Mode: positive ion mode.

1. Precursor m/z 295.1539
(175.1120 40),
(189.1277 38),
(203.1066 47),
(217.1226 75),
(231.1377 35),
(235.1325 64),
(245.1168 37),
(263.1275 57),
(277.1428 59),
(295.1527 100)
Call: Likely formula C16H22O5 ([M+H]+, ion C16H23O5+). tR 7.4 min.
Fragment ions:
  295.1527 C16H23O5+ (precursor)
  277.1428 C16H21O4+ (loss of H2O)
  263.1275 C15H19O4+ (loss of CH4O)
  245.1168 C15H17O3+ (loss of CH6O2)
  235.1325 C14H19O3+ (loss of C2H4O2)
  231.1377 C15H19O2+ (loss of CH2O2 + H2O)
  217.1226 C14H17O2+ (loss of C2H6O3)
  203.1066 C13H15O2+ (loss of C3H8O3)
  189.1277 C13H17O+ (loss of C3H6O4)
  175.1120 C12H15O+ (loss of C4H8O4)

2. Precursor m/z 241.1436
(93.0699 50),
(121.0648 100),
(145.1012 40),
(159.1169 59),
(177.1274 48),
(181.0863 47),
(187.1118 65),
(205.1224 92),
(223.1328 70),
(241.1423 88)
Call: Composition C13H21O4+; not identified further. tR 7.5 min.
Fragment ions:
  241.1423 C13H21O4+ (precursor)
  223.1328 C13H19O3+ (loss of H2O)
  205.1224 C13H17O2+ (loss of 2 H2O)
  187.1118 C13H15O+ (loss of 3 H2O)
  181.0863 C10H13O3+ (loss of C3H8O)
  177.1274 C12H17O+ (loss of CH2O2 + H2O)
  159.1169 C12H15+ (loss of CH6O4)
  121.0648 C8H9O+ (loss of C5H12O3)
  93.0699 C7H9+ (loss of C6H12O4)

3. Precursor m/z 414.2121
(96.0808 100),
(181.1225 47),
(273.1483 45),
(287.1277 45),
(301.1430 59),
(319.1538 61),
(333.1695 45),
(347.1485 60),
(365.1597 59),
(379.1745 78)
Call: Composition C20H32NO8+; not identified further. tR 7.5 min.
Fragment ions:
  379.1745 C20H27O7+ (loss of H2O + NH3)
  365.1597 C19H25O7+ (loss of CH7NO)
  347.1485 C19H23O6+ (loss of CH9NO2)
  333.1695 C19H25O5+ (loss of CH7NO3)
  319.1538 C18H23O5+ (loss of C2H9NO3)
  301.1430 C18H21O4+ (loss of C2H11NO4)
  287.1277 C17H19O4+ (loss of C3H13NO4)
  273.1483 C17H21O3+ (loss of C3H11NO5)
  181.1225 C11H17O2+

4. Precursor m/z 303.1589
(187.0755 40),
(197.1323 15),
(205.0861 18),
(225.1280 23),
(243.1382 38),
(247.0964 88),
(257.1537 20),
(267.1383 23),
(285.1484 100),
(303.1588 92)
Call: Composition C18H23O4+; not identified further. tR 7.6 min.
Fragment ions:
  303.1588 C18H23O4+ (precursor)
  285.1484 C18H21O3+ (loss of H2O)
  267.1383 C18H19O2+ (loss of 2 H2O)
  257.1537 C17H21O2+ (loss of CH2O2)
  247.0964 C14H15O4+ (loss of C4H8)
  243.1382 C16H19O2+ (loss of C2H4O2)
  225.1280 C16H17O+ (loss of C2H6O3)
  205.0861 C12H13O3+ (loss of C6H10O)
  197.1323 C15H17+ (loss of C3H6O4)
  187.0755 C12H11O2+ (loss of C6H12O2)

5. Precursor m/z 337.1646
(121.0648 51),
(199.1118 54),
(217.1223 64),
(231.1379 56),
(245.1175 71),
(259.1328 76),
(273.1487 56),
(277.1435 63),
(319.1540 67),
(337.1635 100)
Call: Likely formula C18H24O6 ([M+H]+, ion C18H25O6+). tR 7.6 min.
Fragment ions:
  337.1635 C18H25O6+ (precursor)
  319.1540 C18H23O5+ (loss of H2O)
  277.1435 C16H21O4+ (loss of C2H4O2)
  273.1487 C17H21O3+ (loss of CH2O2 + H2O)
  259.1328 C16H19O3+ (loss of C2H6O3)
  245.1175 C15H17O3+ (loss of C3H8O3)
  231.1379 C15H19O2+ (loss of C3H6O4)
  217.1223 C14H17O2+ (loss of C4H8O4)
  199.1118 C14H15O+ (loss of C4H10O5)
  121.0648 C8H9O+

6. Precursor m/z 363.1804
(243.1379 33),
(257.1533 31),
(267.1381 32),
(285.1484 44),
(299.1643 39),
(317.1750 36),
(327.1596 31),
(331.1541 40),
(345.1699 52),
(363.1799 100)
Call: Composition C20H27O6+; not identified further. tR 7.6 min.
Fragment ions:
  363.1799 C20H27O6+ (precursor)
  345.1699 C20H25O5+ (loss of H2O)
  331.1541 C19H23O5+ (loss of CH4O)
  327.1596 C20H23O4+ (loss of 2 H2O)
  317.1750 C19H25O4+ (loss of CH2O2)
  299.1643 C19H23O3+ (loss of CH2O2 + H2O)
  285.1484 C18H21O3+ (loss of C2H6O3)
  267.1381 C18H19O2+ (loss of C2H8O4)
  257.1533 C17H21O2+ (loss of C3H6O4)
  243.1379 C16H19O2+ (loss of C4H8O4)

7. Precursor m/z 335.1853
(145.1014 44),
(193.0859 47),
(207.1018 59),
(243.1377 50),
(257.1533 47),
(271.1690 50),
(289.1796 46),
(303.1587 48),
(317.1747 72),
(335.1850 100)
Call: Composition C19H27O5+; not identified further. tR 7.7 min.
Fragment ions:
  335.1850 C19H27O5+ (precursor)
  317.1747 C19H25O4+ (loss of H2O)
  303.1587 C18H23O4+ (loss of CH4O)
  289.1796 C18H25O3+ (loss of CH2O2)
  271.1690 C18H23O2+ (loss of CH2O2 + H2O)
  257.1533 C17H21O2+ (loss of C2H6O3)
  243.1377 C16H19O2+ (loss of C3H8O3)
  207.1018 C12H15O3+ (loss of C7H12O2)
  193.0859 C11H13O3+ (loss of C8H14O2)

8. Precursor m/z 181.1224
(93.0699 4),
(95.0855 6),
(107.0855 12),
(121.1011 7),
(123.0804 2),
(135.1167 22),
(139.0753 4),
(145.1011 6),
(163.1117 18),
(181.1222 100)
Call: Dihydroactinidiolide, C11H16O2, [M+H]+, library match (level 2). SMILES CC1(C)CCCC2(C)OC(=O)C=C12 Stereochemistry is not determined. tR 7.8 min.
Fragment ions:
  181.1222 C11H17O2+ (precursor)
  163.1117 C11H15O+ (loss of H2O)
  139.0753 C8H11O2+ (loss of C3H6)
  135.1167 C10H15+ (loss of CH2O2)
  123.0804 C8H11O+ (loss of C3H6O)
  121.1011 C9H13+ (loss of C2H4O2)
  107.0855 C8H11+ (loss of C3H6O2)
  95.0855 C7H11+ (loss of C4H6O2)
  93.0699 C7H9+ (loss of C4H8O2)

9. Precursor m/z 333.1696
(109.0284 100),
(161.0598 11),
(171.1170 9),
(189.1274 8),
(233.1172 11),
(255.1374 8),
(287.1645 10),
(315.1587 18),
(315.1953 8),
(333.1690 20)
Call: Composition C19H25O5+; not identified further. tR 7.9 min.
Fragment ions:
  333.1690 C19H25O5+ (precursor)
  315.1587 C19H23O4+ (loss of H2O)
  287.1645 C18H23O3+ (loss of CH2O2)
  255.1374 C17H19O2+ (loss of C2H6O3)
  233.1172 C14H17O3+ (loss of C5H8O2)
  189.1274 C13H17O+ (loss of C6H8O4)
  171.1170 C13H15+ (loss of C6H10O5)
  161.0598 C10H9O2+ (loss of C9H16O3)
  109.0284 C6H5O2+

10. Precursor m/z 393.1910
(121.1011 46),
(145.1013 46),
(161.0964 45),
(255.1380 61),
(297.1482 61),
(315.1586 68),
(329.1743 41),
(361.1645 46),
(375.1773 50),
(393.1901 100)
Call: Composition C21H29O7+; not identified further. tR 7.9 min.
Fragment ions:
  393.1901 C21H29O7+ (precursor)
  361.1645 C20H25O6+ (loss of CH4O)
  329.1743 C20H25O4+ (loss of CH2O2 + H2O)
  315.1586 C19H23O4+ (loss of C2H6O3)
  297.1482 C19H21O3+ (loss of C2H8O4)
  255.1380 C17H19O2+ (loss of C4H10O5)
  161.0964 C11H13O+
  121.1011 C9H13+

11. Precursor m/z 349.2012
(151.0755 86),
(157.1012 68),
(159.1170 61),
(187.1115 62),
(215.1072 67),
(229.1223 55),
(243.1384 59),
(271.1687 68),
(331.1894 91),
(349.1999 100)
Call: Composition C20H29O5+; not identified further. tR 8.0 min.
Fragment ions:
  349.1999 C20H29O5+ (precursor)
  331.1894 C20H27O4+ (loss of H2O)
  271.1687 C18H23O2+ (loss of C2H6O3)
  243.1384 C16H19O2+ (loss of C4H10O3)
  229.1223 C15H17O2+ (loss of C5H12O3)
  215.1072 C14H15O2+ (loss of C6H14O3)
  187.1115 C13H15O+ (loss of C7H14O4)
  159.1170 C12H15+ (loss of C8H14O5)
  157.1012 C12H13+ (loss of C8H16O5)
  151.0755 C9H11O2+ (loss of C11H18O3)

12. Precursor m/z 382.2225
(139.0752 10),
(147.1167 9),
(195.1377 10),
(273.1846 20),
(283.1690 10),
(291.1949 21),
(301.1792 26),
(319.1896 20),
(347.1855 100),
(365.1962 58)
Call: Likely formula C20H28O6 ([M+NH4]+, ion C20H32NO6+). tR 8.0 min.
Fragment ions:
  365.1962 C20H29O6+ (loss of NH3)
  347.1855 C20H27O5+ (loss of H2O + NH3)
  319.1896 C19H27O4+ (loss of CH5NO2)
  301.1792 C19H25O3+ (loss of CH7NO3)
  291.1949 C18H27O3+ (loss of C2H5NO3)
  283.1690 C19H23O2+ (loss of CH9NO4)
  273.1846 C18H25O2+ (loss of C2H7NO4)
  195.1377 C12H19O2+ (loss of C8H13NO4)
  147.1167 C11H15+
  139.0752 C8H11O2+

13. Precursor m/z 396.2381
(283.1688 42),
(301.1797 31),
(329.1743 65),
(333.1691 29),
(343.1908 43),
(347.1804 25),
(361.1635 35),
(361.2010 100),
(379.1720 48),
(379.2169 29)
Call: Likely formula C21H30O6 ([M+NH4]+, ion C21H34NO6+). tR 8.4 min.
Fragment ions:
  361.2010 C21H29O5+ (loss of H2O + NH3)
  343.1908 C21H27O4+ (loss of 2 H2O + NH3)
  333.1691 C19H25O5+ (loss of C2H9NO)
  329.1743 C20H25O4+ (loss of CH9NO2)
  301.1797 C19H25O3+ (loss of C2H9NO3)
  283.1688 C19H23O2+ (loss of C2H11NO4)

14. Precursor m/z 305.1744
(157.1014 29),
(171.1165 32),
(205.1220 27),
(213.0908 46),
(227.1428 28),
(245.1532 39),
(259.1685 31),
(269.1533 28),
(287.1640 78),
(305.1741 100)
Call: Composition C18H25O4+; not identified further. tR 8.4 min.
Fragment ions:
  305.1741 C18H25O4+ (precursor)
  287.1640 C18H23O3+ (loss of H2O)
  269.1533 C18H21O2+ (loss of 2 H2O)
  259.1685 C17H23O2+ (loss of CH2O2)
  245.1532 C16H21O2+ (loss of C2H4O2)
  227.1428 C16H19O+ (loss of C2H6O3)
  205.1220 C13H17O2+ (loss of C5H8O2)
  171.1165 C13H15+ (loss of C5H10O4)
  157.1014 C12H13+ (loss of C6H12O4)

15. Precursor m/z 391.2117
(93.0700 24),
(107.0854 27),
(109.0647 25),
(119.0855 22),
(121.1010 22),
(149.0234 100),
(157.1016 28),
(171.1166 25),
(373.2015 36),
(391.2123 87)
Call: Composition C22H31O6+; not identified further. tR 8.4 min.
Fragment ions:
  391.2123 C22H31O6+ (precursor)
  373.2015 C22H29O5+ (loss of H2O)
  171.1166 C13H15+
  157.1016 C12H13+
  149.0234 C8H5O3+
  121.1010 C9H13+
  119.0855 C9H11+
  109.0647 C7H9O+
  107.0854 C8H11+
  93.0700 C7H9+

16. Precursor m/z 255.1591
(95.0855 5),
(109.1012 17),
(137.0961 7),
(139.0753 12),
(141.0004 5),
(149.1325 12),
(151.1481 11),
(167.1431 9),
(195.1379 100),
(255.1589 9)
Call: Composition C14H23O4+; not identified further. tR 8.4 min.
Fragment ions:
  255.1589 C14H23O4+ (precursor)
  195.1379 C12H19O2+ (loss of C2H4O2)
  167.1431 C11H19O+ (loss of C3H4O3)
  151.1481 C11H19+ (loss of C3H4O4)
  149.1325 C11H17+ (loss of C3H6O4)
  139.0753 C8H11O2+ (loss of C6H12O2)
  137.0961 C9H13O+ (loss of C5H10O3)
  109.1012 C8H13+ (loss of C6H10O4)
  95.0855 C7H11+ (loss of C7H12O4)

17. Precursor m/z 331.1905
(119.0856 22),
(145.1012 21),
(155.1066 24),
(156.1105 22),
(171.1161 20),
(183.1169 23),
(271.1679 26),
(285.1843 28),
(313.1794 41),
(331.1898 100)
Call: Composition C20H27O4+; not identified further. tR 8.5 min.
Fragment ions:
  331.1898 C20H27O4+ (precursor)
  313.1794 C20H25O3+ (loss of H2O)
  285.1843 C19H25O2+ (loss of CH2O2)
  183.1169 C14H15+ (loss of C6H12O4)
  171.1161 C13H15+ (loss of C7H12O4)
  155.1066 C9H15O2+ (loss of C11H12O2)
  119.0856 C9H11+

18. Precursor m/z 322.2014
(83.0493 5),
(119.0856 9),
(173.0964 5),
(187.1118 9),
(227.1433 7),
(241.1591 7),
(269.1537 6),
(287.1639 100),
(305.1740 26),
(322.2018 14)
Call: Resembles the [M+NH4]+ spectrum of Psilostachyin B (C=C1C(=O)OC2C1CCC(C)=C1CCC(=O)OC12C, m/z 280.1543); the precursor differs by +C3H6. Formula C18H24O4, [M+NH4]+. The link is tentative. tR 8.5 min.
Fragment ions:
  322.2018 C18H28NO4+ (precursor)
  305.1740 C18H25O4+ (loss of NH3)
  287.1639 C18H23O3+ (loss of H2O + NH3)
  269.1537 C18H21O2+ (loss of 2 H2O + NH3)
  241.1591 C17H21O+ (loss of CH7NO3)
  227.1433 C16H19O+ (loss of C2H9NO3)
  187.1118 C13H15O+ (loss of C5H13NO3)
  119.0856 C9H11+

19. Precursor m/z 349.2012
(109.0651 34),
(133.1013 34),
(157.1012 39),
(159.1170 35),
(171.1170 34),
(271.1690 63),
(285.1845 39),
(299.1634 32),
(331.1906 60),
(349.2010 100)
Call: Composition C20H29O5+; not identified further. tR 8.6 min.
Fragment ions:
  349.2010 C20H29O5+ (precursor)
  331.1906 C20H27O4+ (loss of H2O)
  299.1634 C19H23O3+ (loss of CH6O2)
  285.1845 C19H25O2+ (loss of CH2O2 + H2O)
  271.1690 C18H23O2+ (loss of C2H6O3)
  171.1170 C13H15+ (loss of C7H14O5)
  159.1170 C12H15+ (loss of C8H14O5)
  157.1012 C12H13+ (loss of C8H16O5)
  109.0651 C7H9O+

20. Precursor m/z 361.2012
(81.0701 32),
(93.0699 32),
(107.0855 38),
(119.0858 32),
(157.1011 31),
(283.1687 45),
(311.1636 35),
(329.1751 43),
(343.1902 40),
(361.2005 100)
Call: Composition C21H29O5+; not identified further. tR 8.6 min.
Fragment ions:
  361.2005 C21H29O5+ (precursor)
  343.1902 C21H27O4+ (loss of H2O)
  329.1751 C20H25O4+ (loss of CH4O)
  311.1636 C20H23O3+ (loss of CH6O2)
  283.1687 C19H23O2+ (loss of C2H6O3)
  157.1011 C12H13+
  119.0858 C9H11+
  107.0855 C8H11+
  93.0699 C7H9+
  81.0701 C6H9+

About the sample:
Source given for the study: environmental samples
MS platform: Q Exactive
Method: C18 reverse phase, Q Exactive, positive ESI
Extract: solid phase extraction (PPL), methanol
Material: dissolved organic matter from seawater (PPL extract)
Title: Lab ETNP 2017 and 2018
Repository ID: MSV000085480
